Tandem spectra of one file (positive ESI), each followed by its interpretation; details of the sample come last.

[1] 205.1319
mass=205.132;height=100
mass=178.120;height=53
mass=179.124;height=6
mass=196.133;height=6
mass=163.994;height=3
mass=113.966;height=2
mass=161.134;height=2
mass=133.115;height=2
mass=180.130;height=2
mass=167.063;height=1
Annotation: Ion formula C10H18N2NaO+; adduct and structure open. RT 3.7 min.
Fragment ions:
178.120 C9H17NNaO+ (loss of HCN)
205.132 C10H18N2NaO+ precursor

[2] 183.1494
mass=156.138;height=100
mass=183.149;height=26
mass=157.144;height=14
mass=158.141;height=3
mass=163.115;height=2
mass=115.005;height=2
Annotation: C10H19N2O+; most likely C10H18N2O as [M+H]+. No structure assigned. RT 3.7 min.
Fragment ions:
156.138 C9H18NO+ (loss of HCN)
183.149 C10H19N2O+ precursor
Structure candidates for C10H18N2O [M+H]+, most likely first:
2-methyl-2-(oxolan-2-ylmethylamino)butanenitrile, CCC(C)(C#N)NCC1CCCO1 0.04
2-(oxolan-2-ylmethylamino)pentanenitrile, CCCC(C#N)NCC1CCCO1 0.03
CN(CC1CCCO1)C(C)(C)C#N 0.03
none of these 0.90

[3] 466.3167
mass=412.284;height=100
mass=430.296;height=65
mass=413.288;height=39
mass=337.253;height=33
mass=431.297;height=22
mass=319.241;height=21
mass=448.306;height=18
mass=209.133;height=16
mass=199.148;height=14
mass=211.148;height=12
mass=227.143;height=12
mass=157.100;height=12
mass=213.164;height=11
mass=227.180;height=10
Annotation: [M+H]+ of C26H43NO6: glycocholic acid, CC(CCC(=O)NCC(=O)O)C1CCC2C3C(O)CC4CC(O)CCC4(C)C3CC(O)C12C. Class: Steroids and steroid derivatives. RT 3.9 min.
Fragment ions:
157.100 C12H13+
199.148 C15H19+
209.133 C16H17+
211.148 C16H19+
213.164 C16H21+
227.143 C16H19O+
227.180 C17H23+
319.241 C24H31+
337.253 C24H33O+
412.284 C26H38NO3+ (loss of 3 H2O)
430.296 C26H40NO4+ (loss of 2 H2O)
448.306 C26H42NO5+ (loss of H2O)
Structure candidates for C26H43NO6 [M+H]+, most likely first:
glycocholic acid, CC(CCC(=O)NCC(=O)O)C1CCC2C3C(O)CC4CC(O)CCC4(C)C3CC(O)C12C 0.90
none of these 0.10

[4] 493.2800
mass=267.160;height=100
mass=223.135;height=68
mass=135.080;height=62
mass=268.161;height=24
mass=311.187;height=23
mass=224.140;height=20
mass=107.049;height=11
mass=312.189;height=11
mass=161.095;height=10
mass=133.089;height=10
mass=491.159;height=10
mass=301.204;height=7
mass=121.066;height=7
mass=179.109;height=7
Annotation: C27H41O8+; most likely C27H40O8 as [M+H]+. No structure assigned. RT 4.4 min.
Fragment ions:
107.049 C7H7O+
121.066 C8H9O+
135.080 C9H11O+
161.095 C11H13O+
223.135 C13H19O3+
267.160 C15H23O4+
301.204 C16H29O5+
311.187 C17H27O5+
Structure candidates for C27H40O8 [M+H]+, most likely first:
CC(C)(c1ccc(OCCOCCOCCO)cc1)c1ccc(OCCOCCOCCO)cc1 0.52
CCC(c1ccc(OCCOCCOCCO)cc1)c1ccc(OCCOCCOCCO)cc1 0.04
none of these 0.44

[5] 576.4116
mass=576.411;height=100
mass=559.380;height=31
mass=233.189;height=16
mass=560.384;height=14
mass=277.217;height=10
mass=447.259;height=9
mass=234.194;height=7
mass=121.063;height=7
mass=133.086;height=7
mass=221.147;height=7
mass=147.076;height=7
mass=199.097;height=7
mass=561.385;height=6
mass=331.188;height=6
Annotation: Ion formula C30H58NO9+; adduct and structure open. RT 6.8 min.
Fragment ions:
121.063 C8H9O+
133.086 C6H13O3+
199.097 C10H15O4+
233.189 C16H25O+
277.217 C18H29O2+
447.259 C22H39O9+
559.380 C30H55O9+ (loss of NH3)
576.411 C30H58NO9+ precursor

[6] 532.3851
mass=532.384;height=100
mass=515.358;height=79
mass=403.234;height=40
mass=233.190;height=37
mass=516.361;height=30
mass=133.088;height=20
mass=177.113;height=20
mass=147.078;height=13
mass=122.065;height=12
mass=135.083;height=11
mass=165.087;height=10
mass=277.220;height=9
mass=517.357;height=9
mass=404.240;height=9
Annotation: Ion formula C28H54NO8+; adduct and structure open. RT 6.9 min.
Fragment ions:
233.190 C16H25O+
403.234 C20H35O8+
515.358 C28H51O8+ (loss of NH3)
532.384 C28H54NO8+ precursor

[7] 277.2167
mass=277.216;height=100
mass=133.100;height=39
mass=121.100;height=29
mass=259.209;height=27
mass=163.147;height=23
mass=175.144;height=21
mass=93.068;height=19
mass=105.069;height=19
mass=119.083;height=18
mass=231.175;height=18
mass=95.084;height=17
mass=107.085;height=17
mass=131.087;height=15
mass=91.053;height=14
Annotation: Ion formula C18H29O2+; adduct and structure open. RT 8.4 min.
Fragment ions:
91.053 C7H7+
93.068 C7H9+
95.084 C7H11+
105.069 C8H9+
107.085 C8H11+
121.100 C9H13+
131.087 C10H11+
133.100 C10H13+
163.147 C12H19+
231.175 C16H23O+ (loss of C2H6O)
259.209 C18H27O+ (loss of H2O)
277.216 C18H29O2+ precursor

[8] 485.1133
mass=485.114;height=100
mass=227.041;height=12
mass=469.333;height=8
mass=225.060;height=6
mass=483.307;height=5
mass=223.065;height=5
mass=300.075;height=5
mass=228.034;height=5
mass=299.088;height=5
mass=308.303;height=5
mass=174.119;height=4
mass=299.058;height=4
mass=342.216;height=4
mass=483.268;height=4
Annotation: Ion formula C23H21F3N2NaO3S+; adduct and structure open. This ion alone may not settle the call. RT 8.9 min.

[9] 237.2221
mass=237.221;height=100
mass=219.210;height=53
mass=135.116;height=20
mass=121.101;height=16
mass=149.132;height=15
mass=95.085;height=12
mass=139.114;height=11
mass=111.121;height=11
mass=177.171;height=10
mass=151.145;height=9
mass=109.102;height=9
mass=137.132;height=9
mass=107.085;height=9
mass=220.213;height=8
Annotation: Ion formula C16H29O+; adduct and structure open. RT 9.3 min.
Fragment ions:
95.085 C7H11+
107.085 C8H11+
109.102 C8H13+
121.101 C9H13+
135.116 C10H15+
137.132 C10H17+
139.114 C9H15O+ (loss of C7H14)
149.132 C11H17+ (loss of C5H12O)
219.210 C16H27+ (loss of H2O)
237.221 C16H29O+ precursor

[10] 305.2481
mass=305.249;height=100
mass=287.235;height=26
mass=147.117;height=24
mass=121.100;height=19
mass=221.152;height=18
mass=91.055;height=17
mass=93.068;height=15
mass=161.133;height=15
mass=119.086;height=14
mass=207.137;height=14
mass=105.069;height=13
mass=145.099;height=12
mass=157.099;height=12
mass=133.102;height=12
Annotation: Ion formula C20H33O2+; adduct and structure open. RT 9.4 min.
Fragment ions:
91.055 C7H7+
93.068 C7H9+
105.069 C8H9+
119.086 C9H11+
121.100 C9H13+
133.102 C10H13+
145.099 C11H13+
147.117 C11H15+
161.133 C12H17+
207.137 C13H19O2+ (loss of C7H14)
221.152 C14H21O2+ (loss of C6H12)
287.235 C20H31O+ (loss of H2O)
305.249 C20H33O2+ precursor

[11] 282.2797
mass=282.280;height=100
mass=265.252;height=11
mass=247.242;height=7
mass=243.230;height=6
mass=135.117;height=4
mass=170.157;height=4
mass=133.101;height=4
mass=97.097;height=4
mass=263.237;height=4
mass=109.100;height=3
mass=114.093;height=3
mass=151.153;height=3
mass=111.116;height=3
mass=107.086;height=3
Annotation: Ion formula C18H36NO+; adduct and structure open. RT 9.5 min.
Fragment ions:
107.086 C8H11+
109.100 C8H13+
111.116 C8H15+
114.093 C6H12NO+
133.101 C10H13+
135.117 C10H15+
247.242 C18H31+ (loss of H2O + NH3)
265.252 C18H33O+ (loss of NH3)
282.280 C18H36NO+ precursor

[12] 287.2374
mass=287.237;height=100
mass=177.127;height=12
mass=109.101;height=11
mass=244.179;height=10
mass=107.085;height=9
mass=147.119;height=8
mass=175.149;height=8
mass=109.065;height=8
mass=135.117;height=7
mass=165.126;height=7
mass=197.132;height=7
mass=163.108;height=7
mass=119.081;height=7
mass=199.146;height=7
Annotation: Ion formula C20H31O+; adduct and structure open. RT 9.8 min.
Fragment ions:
107.085 C8H11+
109.065 C7H9O+
109.101 C8H13+
135.117 C10H15+
147.119 C11H15+
165.126 C11H17O+
175.149 C13H19+
177.127 C12H17O+
199.146 C15H19+ (loss of C5H12O)
287.237 C20H31O+ precursor

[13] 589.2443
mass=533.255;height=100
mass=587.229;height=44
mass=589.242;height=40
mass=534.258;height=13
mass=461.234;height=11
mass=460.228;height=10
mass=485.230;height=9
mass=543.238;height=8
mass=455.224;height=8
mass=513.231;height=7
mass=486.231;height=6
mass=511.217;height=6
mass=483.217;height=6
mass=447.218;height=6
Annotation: C35H33N4O5+; most likely C35H32N4O5 as [M+H]+. No structure assigned. Class: Tetrapyrroles and derivatives. RT 10.3 min.
Fragment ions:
511.217 C33H27N4O2+ (loss of C2H6O3)
513.231 C33H29N4O2+ (loss of C2H4O3)
533.255 C33H33N4O3+ (loss of C2O2)
543.238 C34H31N4O3+ (loss of CH2O2)
589.242 C35H33N4O5+ precursor
Structure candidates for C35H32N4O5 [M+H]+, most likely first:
C=Cc1c(C)c2cc3nc(c4c5[nH]c(cc6nc(cc1[nH]2)C(C)=C6CC)c(C)c5C(=O)C4C(=O)OC)C(C=CC(=O)O)=C3C 0.39
none of these 0.61

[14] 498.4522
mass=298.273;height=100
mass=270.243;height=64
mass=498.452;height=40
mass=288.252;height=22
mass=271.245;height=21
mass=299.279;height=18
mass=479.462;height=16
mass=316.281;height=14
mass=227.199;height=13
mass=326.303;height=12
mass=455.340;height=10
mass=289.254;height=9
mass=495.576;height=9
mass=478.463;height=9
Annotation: Ion formula C30H60NO4+; adduct and structure open. RT 12.6 min.
Fragment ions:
227.199 C14H27O2+
270.243 C16H32NO2+
288.252 C16H34NO3+
298.273 C18H36NO2+
326.303 C20H40NO2+
498.452 C30H60NO4+ precursor

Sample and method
Sample origin: Cyanobacteria
Acquired on: maXis
Preparation in this study: Crude extracts of field-collected cyanobacteria analysed by LC-MS/MS on a Bruker maXis instrument.
Study design: A crude extract library of field-collected marine cyanobacteria from Panama and the Red Sea, profiled by LC-MS/MS for natural product discovery. Each run is a different field collection, with no designed comparison between groups.
Material: field-collected marine cyanobacteria crude extract
Method: maXis LC-MS/MS
Study: Marine Cyanobacteria of Panamanian and Red Sea Origin
